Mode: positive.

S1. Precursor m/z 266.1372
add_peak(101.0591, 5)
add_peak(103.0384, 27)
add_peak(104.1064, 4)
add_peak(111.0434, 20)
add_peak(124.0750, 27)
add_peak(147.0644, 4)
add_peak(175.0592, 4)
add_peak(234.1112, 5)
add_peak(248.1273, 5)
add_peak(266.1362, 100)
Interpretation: Ion formula probably C14H20NO4+. (p = 0.85). tR 42 s.
Peak assignments: 101.0591: C5H9O2+ | 103.0384: C4H7O3+ | 104.1064: C5H14NO+ | 111.0434: C6H7O2+ | 124.0750: C7H10NO+ | 147.0644: C6H11O4+ | 234.1112: C13H16NO3+ (CH4O lost) | 248.1273: C14H18NO3+ (H2O lost) | 266.1362: C14H20NO4+ (precursor)

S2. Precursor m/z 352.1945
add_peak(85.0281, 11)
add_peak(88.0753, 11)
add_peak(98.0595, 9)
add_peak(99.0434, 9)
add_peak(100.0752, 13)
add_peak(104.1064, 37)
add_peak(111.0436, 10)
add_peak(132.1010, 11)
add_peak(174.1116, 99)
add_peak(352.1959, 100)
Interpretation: The ion is C15H30NO8+. (p = 0.95). tR 53 s.
Peak assignments: 85.0281: C4H5O2+ | 88.0753: C4H10NO+ | 98.0595: C5H8NO+ | 99.0434: C5H7O2+ | 100.0752: C5H10NO+ | 104.1064: C5H14NO+ | 111.0436: C6H7O2+ | 132.1010: C6H14NO2+ | 174.1116: C8H16NO3+ | 352.1959: C15H30NO8+ (precursor)

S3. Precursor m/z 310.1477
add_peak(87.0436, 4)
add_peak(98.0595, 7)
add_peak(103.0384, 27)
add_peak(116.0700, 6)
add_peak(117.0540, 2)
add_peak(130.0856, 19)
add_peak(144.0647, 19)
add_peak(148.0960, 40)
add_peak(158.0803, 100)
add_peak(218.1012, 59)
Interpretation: The ion is C12H24NO8+. (p = 0.97). tR 53 s.
Peak assignments: 98.0595: C5H8NO+ | 103.0384: C4H7O3+ | 116.0700: C5H10NO2+ | 130.0856: C6H12NO2+ | 144.0647: C6H10NO3+ | 148.0960: C6H14NO3+ | 158.0803: C7H12NO3+ | 218.1012: C9H16NO5+ (C3H8O3 lost)

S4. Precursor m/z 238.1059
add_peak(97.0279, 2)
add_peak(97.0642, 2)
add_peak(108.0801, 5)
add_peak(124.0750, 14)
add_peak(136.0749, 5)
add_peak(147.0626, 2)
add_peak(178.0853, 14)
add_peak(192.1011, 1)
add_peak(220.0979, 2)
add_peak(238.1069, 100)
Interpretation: The ion is C12H16NO4+. (p = 1.00). tR 54 s.
Peak assignments: 97.0279: C5H5O2+ | 97.0642: C6H9O+ | 108.0801: C7H10N+ | 124.0750: C7H10NO+ | 136.0749: C8H10NO+ | 178.0853: C10H12NO2+ (C2H4O2 lost) | 192.1011: C11H14NO2+ (CH2O2 lost) | 238.1069: C12H16NO4+ (precursor)

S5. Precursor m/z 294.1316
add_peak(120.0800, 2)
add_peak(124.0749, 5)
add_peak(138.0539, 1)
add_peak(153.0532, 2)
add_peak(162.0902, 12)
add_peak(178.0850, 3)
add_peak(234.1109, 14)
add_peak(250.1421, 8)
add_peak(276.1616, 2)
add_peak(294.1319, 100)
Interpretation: The ion is C15H20NO5+. (p = 1.00). tR 59 s.
Peak assignments: 120.0800: C8H10N+ | 124.0749: C7H10NO+ | 138.0539: C7H8NO2+ | 153.0532: C8H9O3+ | 162.0902: C10H12NO+ | 178.0850: C10H12NO2+ | 234.1109: C13H16NO3+ (C2H4O2 lost) | 250.1421: C14H20NO3+ (CO2 lost) | 294.1319: C15H20NO5+ (precursor)

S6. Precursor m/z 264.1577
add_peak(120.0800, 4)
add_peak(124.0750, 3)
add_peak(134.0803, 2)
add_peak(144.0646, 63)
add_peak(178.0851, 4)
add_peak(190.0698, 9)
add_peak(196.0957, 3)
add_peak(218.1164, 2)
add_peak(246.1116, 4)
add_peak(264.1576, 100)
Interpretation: The ion is C15H22NO3+. (p = 0.94). tR 62 s.
Peak assignments: 120.0800: C8H10N+ | 124.0750: C7H10NO+ | 144.0646: C6H10NO3+ | 178.0851: C10H12NO2+ (C5H10O lost) | 196.0957: C10H14NO3+ (C5H8 lost) | 264.1576: C15H22NO3+ (precursor)

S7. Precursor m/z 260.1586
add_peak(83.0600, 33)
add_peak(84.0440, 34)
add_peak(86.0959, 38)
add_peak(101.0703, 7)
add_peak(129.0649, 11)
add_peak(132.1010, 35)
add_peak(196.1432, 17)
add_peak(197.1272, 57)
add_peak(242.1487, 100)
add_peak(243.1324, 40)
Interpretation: Ion C11H22N3O4+, likely [M+H]+ of C11H21N3O4; structure open. Class: Carboxylic acids and derivatives. (p = 0.99). tR 63 s.
Peak assignments: 83.0600: C4H7N2+ | 84.0440: C4H6NO+ | 86.0959: C5H12N+ | 101.0703: C4H9N2O+ | 129.0649: C5H9N2O2+ | 132.1010: C6H14NO2+ | 196.1432: C10H18N3O+ (CH2O2 + H2O lost) | 197.1272: C10H17N2O2+ (CH5NO2 lost) | 242.1487: C11H20N3O3+ (H2O lost) | 243.1324: C11H19N2O4+ (NH3 lost)
Candidates for C11H21N3O4 [M+H]+, with the chance of each: Gln-Ile, CCC(C)C(NC(=O)C(N)CCC(N)=O)C(=O)O (0.10) | Gln-Leu, CC(C)CC(NC(=O)C(N)CCC(N)=O)C(=O)O (0.06) | something else (0.84)

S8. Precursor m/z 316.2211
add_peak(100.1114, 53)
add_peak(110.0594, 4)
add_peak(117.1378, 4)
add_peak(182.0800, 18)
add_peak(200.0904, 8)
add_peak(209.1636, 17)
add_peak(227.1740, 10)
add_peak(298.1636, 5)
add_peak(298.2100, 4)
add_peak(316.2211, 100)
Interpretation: Ion formula probably C15H30N3O4+. (p = 0.73). tR 63 s.
Peak assignments: 100.1114: C6H14N+ | 110.0594: C6H8NO+ | 117.1378: C6H17N2+ | 200.0904: C9H14NO4+ | 209.1636: C12H21N2O+ | 227.1740: C12H23N2O2+ (C3H7NO2 lost) | 298.2100: C15H28N3O3+ (H2O lost) | 316.2211: C15H30N3O4+ (precursor)

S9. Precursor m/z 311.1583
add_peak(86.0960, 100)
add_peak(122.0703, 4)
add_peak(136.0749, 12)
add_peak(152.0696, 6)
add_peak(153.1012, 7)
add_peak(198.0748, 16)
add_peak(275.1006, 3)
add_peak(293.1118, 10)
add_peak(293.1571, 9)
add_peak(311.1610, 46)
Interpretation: Ion C15H23N2O5+, likely [M+H]+ of C15H22N2O5; structure open. Class: Carboxylic acids and derivatives. (p = 0.98). tR 63 s.
Peak assignments: 86.0960: C5H12N+ | 136.0749: C8H10NO+ | 152.0696: C8H10NO2+ | 153.1012: C8H13N2O+ | 198.0748: C9H12NO4+ | 311.1610: C15H23N2O5+ (precursor)
Candidates for C15H22N2O5 [M+H]+, with the chance of each: CC(C)CC(N)C(=O)NC(Cc1ccc(O)c(O)c1)C(=O)O (0.12) | CCC(C)C(N)C(=O)NC(Cc1ccc(O)c(O)c1)C(=O)O (in silico) (0.05) | something else (0.83)

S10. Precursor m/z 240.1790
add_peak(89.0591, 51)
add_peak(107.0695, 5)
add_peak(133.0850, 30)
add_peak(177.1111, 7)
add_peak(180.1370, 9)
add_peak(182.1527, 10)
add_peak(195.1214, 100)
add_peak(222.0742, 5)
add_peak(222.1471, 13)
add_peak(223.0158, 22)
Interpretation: Ion C10H26NO5+, likely [M+NH4]+ of C10H22O5; structure open. Class: Organooxygen compounds. (p = 0.91). tR 64 s.
Peak assignments: 89.0591: C4H9O2+ | 107.0695: C4H11O3+ | 177.1111: C8H17O4+ (C2H9NO lost) | 195.1214: C8H19O5+ (C2H7N lost)
Candidates for C10H22O5 [M+NH4]+, with the chance of each: 3,6,9,12-Tetraoxatetradecan-1-ol, CCOCCOCCOCCOCCO (0.24) | something else (0.76)

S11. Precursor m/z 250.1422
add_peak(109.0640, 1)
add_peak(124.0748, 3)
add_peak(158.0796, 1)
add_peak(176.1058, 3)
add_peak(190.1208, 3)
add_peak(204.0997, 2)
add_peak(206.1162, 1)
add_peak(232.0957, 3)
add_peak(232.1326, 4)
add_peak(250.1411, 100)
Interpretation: The ion is C14H20NO3+. (p = 1.00). tR 64 s.
Peak assignments: 109.0640: C7H9O+ | 124.0748: C7H10NO+ | 158.0796: C7H12NO3+ (C7H8 lost) | 176.1058: C11H14NO+ (C3H6O2 lost) | 190.1208: C12H16NO+ (C2H4O2 lost) | 204.0997: C12H14NO2+ (C2H6O lost) | 206.1162: C12H16NO2+ (C2H4O lost) | 232.1326: C14H18NO2+ (H2O lost) | 250.1411: C14H20NO3+ (precursor)

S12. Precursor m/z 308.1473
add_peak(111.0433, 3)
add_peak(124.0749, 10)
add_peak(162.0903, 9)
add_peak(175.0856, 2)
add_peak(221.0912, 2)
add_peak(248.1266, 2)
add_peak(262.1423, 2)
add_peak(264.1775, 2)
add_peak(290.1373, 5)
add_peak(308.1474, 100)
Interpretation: The ion is C16H22NO5+. (p = 0.99). tR 65 s.
Peak assignments: 111.0433: C6H7O2+ | 124.0749: C7H10NO+ | 162.0903: C10H12NO+ | 248.1266: C14H18NO3+ (C2H4O2 lost) | 262.1423: C15H20NO3+ (CH2O2 lost) | 290.1373: C16H20NO4+ (H2O lost) | 308.1474: C16H22NO5+ (precursor)

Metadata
Source given for the study: environmental samples
Mass spectrometer: Q Exactive
Preparation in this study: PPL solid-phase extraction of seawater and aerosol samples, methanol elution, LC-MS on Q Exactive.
Run details: material: seawater dissolved organic matter; extract: PPL solid-phase extraction, methanol elution; time: bloom 3
Title: IIN - MART2018 Sea Spray Aerosol
Keywords: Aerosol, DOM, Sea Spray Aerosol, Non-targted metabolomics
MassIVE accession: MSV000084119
